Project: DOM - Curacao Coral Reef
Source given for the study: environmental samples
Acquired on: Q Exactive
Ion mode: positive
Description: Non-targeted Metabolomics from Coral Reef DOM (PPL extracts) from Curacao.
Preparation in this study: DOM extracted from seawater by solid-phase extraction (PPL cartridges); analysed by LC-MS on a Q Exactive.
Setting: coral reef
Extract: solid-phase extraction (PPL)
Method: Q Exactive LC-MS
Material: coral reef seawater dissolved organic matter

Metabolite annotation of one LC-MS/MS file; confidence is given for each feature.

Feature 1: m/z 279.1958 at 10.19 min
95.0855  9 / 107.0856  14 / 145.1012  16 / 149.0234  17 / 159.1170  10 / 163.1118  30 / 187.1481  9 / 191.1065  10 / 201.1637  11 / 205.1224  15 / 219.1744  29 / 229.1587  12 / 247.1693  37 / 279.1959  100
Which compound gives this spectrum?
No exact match. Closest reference: Methyl jasmonate, CCC=CCC1C(=O)CCC1CC(=O)OC ([M+H]+ 225.1485), shifted by +54.0470 (+C4H6). Ion C17H27O3+, neutral C17H26O3. The scaffold is a hypothesis.
Annotated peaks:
m/z 279.1959 precursor
m/z 247.1693 C16H23O2+ loss of CH4O
m/z 229.1587 C16H21O+ loss of CH6O2
m/z 219.1744 C15H23O+ loss of C2H4O2
m/z 205.1224 C13H17O2+ loss of C4H10O
m/z 201.1637 C15H21+ loss of C2H6O3
m/z 191.1065 C12H15O2+ loss of C5H12O
m/z 187.1481 C14H19+ loss of C3H8O3
m/z 163.1118 C11H15O+
m/z 159.1170 C12H15+
m/z 145.1012 C11H13+
m/z 107.0856 C8H11+
m/z 95.0855 C7H11+

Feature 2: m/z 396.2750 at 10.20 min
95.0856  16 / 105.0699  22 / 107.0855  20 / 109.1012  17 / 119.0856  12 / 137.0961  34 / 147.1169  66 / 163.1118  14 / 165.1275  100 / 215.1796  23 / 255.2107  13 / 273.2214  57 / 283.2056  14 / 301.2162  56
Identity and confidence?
The ion is C22H38NO5+. Confidence 1.00.
Annotated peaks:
m/z 301.2162 C20H29O2+ loss of C2H9NO3
m/z 283.2056 C20H27O+
m/z 273.2214 C19H29O+
m/z 255.2107 C19H27+
m/z 215.1796 C16H23+
m/z 165.1275 C11H17O+
m/z 163.1118 C11H15O+
m/z 147.1169 C11H15+
m/z 137.0961 C9H13O+
m/z 119.0856 C9H11+
m/z 109.1012 C8H13+
m/z 107.0855 C8H11+
m/z 105.0699 C8H9+
m/z 95.0856 C7H11+

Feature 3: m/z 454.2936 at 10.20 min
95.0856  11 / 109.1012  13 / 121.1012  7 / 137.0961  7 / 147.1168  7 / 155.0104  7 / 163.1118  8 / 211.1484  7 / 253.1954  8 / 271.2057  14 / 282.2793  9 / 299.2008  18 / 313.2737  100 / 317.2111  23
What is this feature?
lysophosphatidylethanolamine; LPE 16:0; C21H44NO7P; [M+H]+. Branching and the place of the chain on the backbone are not determined.
Annotated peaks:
m/z 317.2111 C20H29O3+
m/z 313.2737 C19H37O3+
m/z 282.2793 C18H36NO+
m/z 271.2057 C19H27O+
m/z 211.1484 C16H19+
m/z 163.1118 C11H15O+
m/z 155.0104 C3H8O5P+
m/z 147.1168 C11H15+
m/z 137.0961 C9H13O+
m/z 121.1012 C9H13+
m/z 109.1012 C8H13+
m/z 95.0856 C7H11+

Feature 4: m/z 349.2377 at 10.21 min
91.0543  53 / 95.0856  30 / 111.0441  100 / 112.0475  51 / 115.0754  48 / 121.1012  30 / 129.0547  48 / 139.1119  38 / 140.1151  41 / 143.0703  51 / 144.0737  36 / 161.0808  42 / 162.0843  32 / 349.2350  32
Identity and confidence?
The ion is C21H33O4+. Confidence 1.00.
Annotated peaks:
m/z 349.2350 precursor
m/z 161.0808 C7H13O4+
m/z 143.0703 C7H11O3+
m/z 139.1119 C9H15O+
m/z 129.0547 C6H9O3+
m/z 121.1012 C9H13+
m/z 115.0754 C6H11O2+
m/z 111.0441 C6H7O2+
m/z 95.0856 C7H11+
m/z 91.0543 C7H7+

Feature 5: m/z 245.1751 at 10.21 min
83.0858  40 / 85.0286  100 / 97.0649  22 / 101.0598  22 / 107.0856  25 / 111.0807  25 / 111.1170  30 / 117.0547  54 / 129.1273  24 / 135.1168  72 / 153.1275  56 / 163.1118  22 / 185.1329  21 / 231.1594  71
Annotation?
Ion C13H25O4+, likely [M+H]+ of C13H24O4; structure open. Confidence 0.94.
Annotated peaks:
m/z 231.1594 C12H23O4+ loss of CH2
m/z 163.1118 C11H15O+ loss of C2H10O3
m/z 153.1275 C10H17O+ loss of C3H8O3
m/z 135.1168 C10H15+
m/z 129.1273 C8H17O+
m/z 117.0547 C5H9O3+
m/z 111.1170 C8H15+
m/z 111.0807 C7H11O+
m/z 107.0856 C8H11+
m/z 101.0598 C5H9O2+
m/z 97.0649 C6H9O+
m/z 85.0286 C4H5O2+
m/z 83.0858 C6H11+

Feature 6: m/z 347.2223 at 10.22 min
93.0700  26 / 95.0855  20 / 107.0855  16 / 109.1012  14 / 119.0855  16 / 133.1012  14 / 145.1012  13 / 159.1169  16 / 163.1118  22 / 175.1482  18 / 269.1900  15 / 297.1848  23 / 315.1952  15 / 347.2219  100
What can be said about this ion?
The ion is C21H31O4+. Confidence 1.00.
Annotated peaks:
m/z 347.2219 precursor
m/z 315.1952 C20H27O3+ loss of CH4O
m/z 297.1848 C20H25O2+ loss of CH6O2
m/z 269.1900 C19H25O+ loss of C2H6O3
m/z 175.1482 C13H19+
m/z 163.1118 C11H15O+
m/z 159.1169 C12H15+
m/z 145.1012 C11H13+
m/z 133.1012 C10H13+
m/z 119.0855 C9H11+
m/z 109.1012 C8H13+
m/z 107.0855 C8H11+
m/z 95.0855 C7H11+
m/z 93.0700 C7H9+

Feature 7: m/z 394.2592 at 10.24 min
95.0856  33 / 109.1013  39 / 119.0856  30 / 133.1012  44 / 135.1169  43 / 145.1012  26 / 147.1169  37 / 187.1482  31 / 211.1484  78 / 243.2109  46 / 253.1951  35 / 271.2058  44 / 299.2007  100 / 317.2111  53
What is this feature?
Ion C22H36NO5+, likely [M+NH4]+ of C22H32O5; structure open. Confidence 0.99.
Annotated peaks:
m/z 317.2111 C20H29O3+ loss of C2H7NO2
m/z 299.2007 C20H27O2+ loss of C2H9NO3
m/z 271.2058 C19H27O+
m/z 253.1951 C19H25+
m/z 243.2109 C18H27+
m/z 211.1484 C16H19+
m/z 187.1482 C14H19+
m/z 147.1169 C11H15+
m/z 145.1012 C11H13+
m/z 135.1169 C10H15+
m/z 133.1012 C10H13+
m/z 119.0856 C9H11+
m/z 109.1013 C8H13+
m/z 95.0856 C7H11+

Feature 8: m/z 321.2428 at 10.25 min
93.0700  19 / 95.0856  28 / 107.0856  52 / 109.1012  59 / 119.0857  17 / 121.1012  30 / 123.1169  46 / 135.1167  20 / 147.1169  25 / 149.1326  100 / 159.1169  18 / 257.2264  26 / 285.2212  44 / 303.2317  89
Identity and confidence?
The ion is C20H33O3+. Likely class: Prenol lipids. Confidence 1.00.
Annotated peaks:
m/z 303.2317 C20H31O2+ loss of H2O
m/z 285.2212 C20H29O+ loss of 2 H2O
m/z 257.2264 C19H29+ loss of CH2O2 + H2O
m/z 159.1169 C12H15+
m/z 149.1326 C11H17+
m/z 147.1169 C11H15+
m/z 135.1167 C10H15+
m/z 123.1169 C9H15+
m/z 121.1012 C9H13+
m/z 119.0857 C9H11+
m/z 109.1012 C8H13+
m/z 107.0856 C8H11+
m/z 95.0856 C7H11+
m/z 93.0700 C7H9+
